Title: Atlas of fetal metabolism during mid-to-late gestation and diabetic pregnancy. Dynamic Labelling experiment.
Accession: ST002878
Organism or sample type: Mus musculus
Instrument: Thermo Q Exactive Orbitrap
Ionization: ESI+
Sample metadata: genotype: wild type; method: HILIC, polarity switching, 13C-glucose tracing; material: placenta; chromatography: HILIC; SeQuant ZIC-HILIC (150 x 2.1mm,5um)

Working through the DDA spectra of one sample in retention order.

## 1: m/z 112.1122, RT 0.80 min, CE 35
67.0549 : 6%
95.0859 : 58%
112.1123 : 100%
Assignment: Composition C7H14N+; not identified further. Confidence 1.00.
Peak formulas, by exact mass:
  112.1123 precursor
  95.0859 C7H11+ (loss of NH3)
  67.0549 C5H7+ (loss of C2H7N)

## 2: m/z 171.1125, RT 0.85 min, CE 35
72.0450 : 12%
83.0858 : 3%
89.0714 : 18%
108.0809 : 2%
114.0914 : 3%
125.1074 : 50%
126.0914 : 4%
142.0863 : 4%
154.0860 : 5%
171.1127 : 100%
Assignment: Composition C8H15N2O2+; not identified further. Confidence 0.99.
Peak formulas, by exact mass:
  171.1127 precursor
  154.0860 C8H12NO2+ (loss of NH3)
  142.0863 C7H12NO2+ (loss of CH3N)
  126.0914 C7H12NO+ (loss of CH3NO)
  125.1074 C7H13N2+ (loss of CH2O2)
  114.0914 C6H12NO+ (loss of C2H3NO)
  89.0714 C3H9N2O+ (loss of C5H6O)
  83.0858 C6H11+ (loss of C2H4N2O2)
  72.0450 C3H6NO+ (loss of C5H9NO)

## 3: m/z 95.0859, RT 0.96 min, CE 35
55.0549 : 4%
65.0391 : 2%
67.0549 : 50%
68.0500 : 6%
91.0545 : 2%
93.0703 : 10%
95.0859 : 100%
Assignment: Composition C7H11+; not identified further. Confidence 1.00.
Peak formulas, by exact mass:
  95.0859 precursor
  67.0549 C5H7+ (loss of C2H4)
  55.0549 C4H7+ (loss of C3H4)

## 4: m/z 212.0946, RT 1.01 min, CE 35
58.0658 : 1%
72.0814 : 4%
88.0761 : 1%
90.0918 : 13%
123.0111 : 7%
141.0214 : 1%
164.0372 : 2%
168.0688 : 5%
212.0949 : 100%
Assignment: Composition C7H18NO4S+; not identified further. Confidence 1.00.
Peak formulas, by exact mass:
  212.0949 precursor
  168.0688 C5H14NO3S+ (loss of C2H4O)
  164.0372 C5H10NO3S+ (loss of C2H8O)
  141.0214 C3H9O4S+ (loss of C4H9N)
  123.0111 C3H7O3S+ (loss of C4H11NO)
  90.0918 C4H12NO+
  88.0761 C4H10NO+
  72.0814 C4H10N+
  58.0658 C3H8N+

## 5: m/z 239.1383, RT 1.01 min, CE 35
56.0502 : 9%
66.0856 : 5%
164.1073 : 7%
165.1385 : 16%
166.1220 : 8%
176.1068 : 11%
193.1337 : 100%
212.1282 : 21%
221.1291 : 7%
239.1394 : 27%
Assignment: Composition C12H19N2O3+; not identified further. Confidence 0.98.
Possible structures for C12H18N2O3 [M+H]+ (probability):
  O=C(O)C1C2CNCC(C2)C2CCCC(=O)N21, p=0.04
  2-amino-6-(2-formyl-5-methylpyrrol-1-yl)hexanoic acid, Cc1ccc(C=O)n1CCCCC(N)C(=O)O (in silico), p=0.04
  O=C(O)C1CC2(CN1)CC1(CCCC1)NC2=O, p=0.03
  something else, p=0.89
Peak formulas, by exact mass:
  239.1394 precursor
  221.1291 C12H17N2O2+ (loss of H2O)
  212.1282 C11H18NO3+ (loss of HCN)
  193.1337 C11H17N2O+ (loss of CH2O2)
  176.1068 C11H14NO+ (loss of CH5NO2)
  166.1220 C10H16NO+ (loss of C2H3NO2)
  165.1385 C10H17N2+ (loss of C2H2O3)
  164.1073 C10H14NO+ (loss of C2H5NO2)
  56.0502 C3H6N+

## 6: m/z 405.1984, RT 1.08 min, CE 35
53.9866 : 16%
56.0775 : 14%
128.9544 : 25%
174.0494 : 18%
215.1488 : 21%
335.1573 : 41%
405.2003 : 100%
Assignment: Not annotated.

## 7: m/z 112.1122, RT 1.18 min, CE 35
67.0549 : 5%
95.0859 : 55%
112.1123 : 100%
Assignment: Composition C7H14N+; not identified further. Confidence 1.00.
Peak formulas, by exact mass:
  112.1123 precursor
  95.0859 C7H11+ (loss of NH3)
  67.0549 C5H7+ (loss of C2H7N)

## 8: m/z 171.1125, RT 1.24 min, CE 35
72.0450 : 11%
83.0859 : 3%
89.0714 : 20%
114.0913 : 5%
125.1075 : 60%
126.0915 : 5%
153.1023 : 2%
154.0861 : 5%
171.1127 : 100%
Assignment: Composition C8H15N2O2+; not identified further. Confidence 0.99.
Peak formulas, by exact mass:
  171.1127 precursor
  154.0861 C8H12NO2+ (loss of NH3)
  126.0915 C7H12NO+ (loss of CH3NO)
  125.1075 C7H13N2+ (loss of CH2O2)
  114.0913 C6H12NO+ (loss of C2H3NO)
  89.0714 C3H9N2O+ (loss of C5H6O)
  83.0859 C6H11+ (loss of C2H4N2O2)
  72.0450 C3H6NO+ (loss of C5H9NO)

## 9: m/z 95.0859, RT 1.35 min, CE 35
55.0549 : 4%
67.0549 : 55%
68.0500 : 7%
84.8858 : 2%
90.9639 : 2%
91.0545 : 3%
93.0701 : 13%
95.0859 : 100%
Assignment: Composition C7H11+; not identified further. Confidence 1.00.
Peak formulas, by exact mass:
  95.0859 precursor
  67.0549 C5H7+ (loss of C2H4)
  55.0549 C4H7+ (loss of C3H4)

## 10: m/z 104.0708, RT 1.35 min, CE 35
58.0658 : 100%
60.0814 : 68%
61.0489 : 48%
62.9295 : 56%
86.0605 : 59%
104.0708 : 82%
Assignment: Composition C4H10NO2+; not identified further. Confidence 0.93.
Possible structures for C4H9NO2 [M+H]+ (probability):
  1-hydroxy-1-(methylamino)propan-2-one, CNC(O)C(C)=O, p=0.05
  3-amino-1-hydroxybutan-2-one, CC(N)C(=O)CO, p=0.04
  2-hydroxy-3-(methylamino)propanal, CNCC(O)C=O, p=0.04
  something else, p=0.87
Peak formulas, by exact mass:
  104.0708 precursor
  86.0605 C4H8NO+ (loss of H2O)
  60.0814 C3H10N+ (loss of CO2)
  58.0658 C3H8N+ (loss of CH2O2)

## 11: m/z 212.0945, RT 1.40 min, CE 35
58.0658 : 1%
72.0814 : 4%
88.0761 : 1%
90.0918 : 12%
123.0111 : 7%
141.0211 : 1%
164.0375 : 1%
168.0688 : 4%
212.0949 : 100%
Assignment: Composition C7H18NO4S+; not identified further. Confidence 1.00.
Peak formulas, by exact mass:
  212.0949 precursor
  168.0688 C5H14NO3S+ (loss of C2H4O)
  164.0375 C5H10NO3S+ (loss of C2H8O)
  141.0211 C3H9O4S+ (loss of C4H9N)
  123.0111 C3H7O3S+ (loss of C4H11NO)
  90.0918 C4H12NO+
  88.0761 C4H10NO+
  72.0814 C4H10N+
  58.0658 C3H8N+

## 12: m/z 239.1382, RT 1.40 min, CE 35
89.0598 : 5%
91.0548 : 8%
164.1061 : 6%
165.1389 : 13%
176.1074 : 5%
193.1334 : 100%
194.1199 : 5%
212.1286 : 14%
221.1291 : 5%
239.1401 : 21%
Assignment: Composition C12H19N2O3+; not identified further. Confidence 0.98.
Possible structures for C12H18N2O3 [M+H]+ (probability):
  O=C(O)C1C2CNCC(C2)C2CCCC(=O)N21, p=0.04
  2-amino-6-(2-formyl-5-methylpyrrol-1-yl)hexanoic acid, Cc1ccc(C=O)n1CCCCC(N)C(=O)O (in silico), p=0.04
  O=C(O)C1CC2(CN1)CC1(CCCC1)NC2=O, p=0.03
  something else, p=0.89
Peak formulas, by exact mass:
  239.1401 precursor
  221.1291 C12H17N2O2+ (loss of H2O)
  212.1286 C11H18NO3+ (loss of HCN)
  193.1334 C11H17N2O+ (loss of CH2O2)
  176.1074 C11H14NO+ (loss of CH5NO2)
  165.1389 C10H17N2+ (loss of C2H2O3)
  91.0548 C7H7+

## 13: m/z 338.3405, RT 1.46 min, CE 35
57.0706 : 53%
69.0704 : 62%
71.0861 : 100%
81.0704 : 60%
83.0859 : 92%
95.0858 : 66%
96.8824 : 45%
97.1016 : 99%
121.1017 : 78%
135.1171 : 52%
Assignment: Composition C22H44NO+; not identified further. Confidence 1.00.
Peak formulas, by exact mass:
  135.1171 C10H15+
  121.1017 C9H13+
  97.1016 C7H13+
  95.0858 C7H11+
  83.0859 C6H11+
  81.0704 C6H9+
  71.0861 C5H11+
  69.0704 C5H9+
  57.0706 C4H9+

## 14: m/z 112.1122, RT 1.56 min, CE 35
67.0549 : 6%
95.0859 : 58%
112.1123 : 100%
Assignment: Composition C7H14N+; not identified further. Confidence 1.00.
Peak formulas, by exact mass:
  112.1123 precursor
  95.0859 C7H11+ (loss of NH3)
  67.0549 C5H7+ (loss of C2H7N)

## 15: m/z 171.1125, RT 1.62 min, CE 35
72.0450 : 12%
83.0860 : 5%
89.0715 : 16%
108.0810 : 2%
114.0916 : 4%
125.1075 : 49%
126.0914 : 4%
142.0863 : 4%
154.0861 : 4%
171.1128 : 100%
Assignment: Composition C8H15N2O2+; not identified further. Confidence 0.99.
Peak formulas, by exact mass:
  171.1128 precursor
  154.0861 C8H12NO2+ (loss of NH3)
  142.0863 C7H12NO2+ (loss of CH3N)
  126.0914 C7H12NO+ (loss of CH3NO)
  125.1075 C7H13N2+ (loss of CH2O2)
  114.0916 C6H12NO+ (loss of C2H3NO)
  108.0810 C7H10N+ (loss of CH5NO2)
  89.0715 C3H9N2O+ (loss of C5H6O)
  83.0860 C6H11+ (loss of C2H4N2O2)
  72.0450 C3H6NO+ (loss of C5H9NO)

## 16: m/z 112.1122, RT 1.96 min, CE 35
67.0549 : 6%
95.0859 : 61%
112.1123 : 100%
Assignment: Composition C7H14N+; not identified further. Confidence 1.00.
Peak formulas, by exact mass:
  112.1123 precursor
  95.0859 C7H11+ (loss of NH3)
  67.0549 C5H7+ (loss of C2H7N)

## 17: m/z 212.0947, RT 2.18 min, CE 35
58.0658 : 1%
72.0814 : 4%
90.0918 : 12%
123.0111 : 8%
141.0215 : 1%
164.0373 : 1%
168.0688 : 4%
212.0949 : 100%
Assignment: Composition C7H18NO4S+; not identified further. Likely class: Organic sulfonic acids and derivatives. Confidence 1.00.
Peak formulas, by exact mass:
  212.0949 precursor
  168.0688 C5H14NO3S+ (loss of C2H4O)
  164.0373 C5H10NO3S+ (loss of C2H8O)
  141.0215 C3H9O4S+ (loss of C4H9N)
  123.0111 C3H7O3S+ (loss of C4H11NO)
  90.0918 C4H12NO+
  72.0814 C4H10N+
  58.0658 C3H8N+

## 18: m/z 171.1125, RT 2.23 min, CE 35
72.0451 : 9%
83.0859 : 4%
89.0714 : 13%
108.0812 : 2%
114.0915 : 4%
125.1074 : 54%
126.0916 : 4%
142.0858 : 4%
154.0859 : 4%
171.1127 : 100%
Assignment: Composition C8H15N2O2+; not identified further. Confidence 0.99.
Peak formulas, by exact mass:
  171.1127 precursor
  154.0859 C8H12NO2+ (loss of NH3)
  142.0858 C7H12NO2+ (loss of CH3N)
  126.0916 C7H12NO+ (loss of CH3NO)
  125.1074 C7H13N2+ (loss of CH2O2)
  114.0915 C6H12NO+ (loss of C2H3NO)
  108.0812 C7H10N+ (loss of CH5NO2)
  89.0714 C3H9N2O+ (loss of C5H6O)
  83.0859 C6H11+ (loss of C2H4N2O2)
  72.0451 C3H6NO+ (loss of C5H9NO)

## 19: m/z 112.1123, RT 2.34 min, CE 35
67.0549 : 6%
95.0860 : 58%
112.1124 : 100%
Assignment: Composition C7H14N+; not identified further. Confidence 1.00.
Peak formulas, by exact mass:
  112.1124 precursor
  95.0860 C7H11+ (loss of NH3)
  67.0549 C5H7+ (loss of C2H7N)

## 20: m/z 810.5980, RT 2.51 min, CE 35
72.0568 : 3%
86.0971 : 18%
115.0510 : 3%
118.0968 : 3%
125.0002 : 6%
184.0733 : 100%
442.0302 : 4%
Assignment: [M+H]+ of PC 38:4, C46H84NO8P (rule-based lipid annotation).
Peak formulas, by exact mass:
  184.0733 C5H15NO4P+
  125.0002 C2H6O4P+
  86.0971 C5H12N+
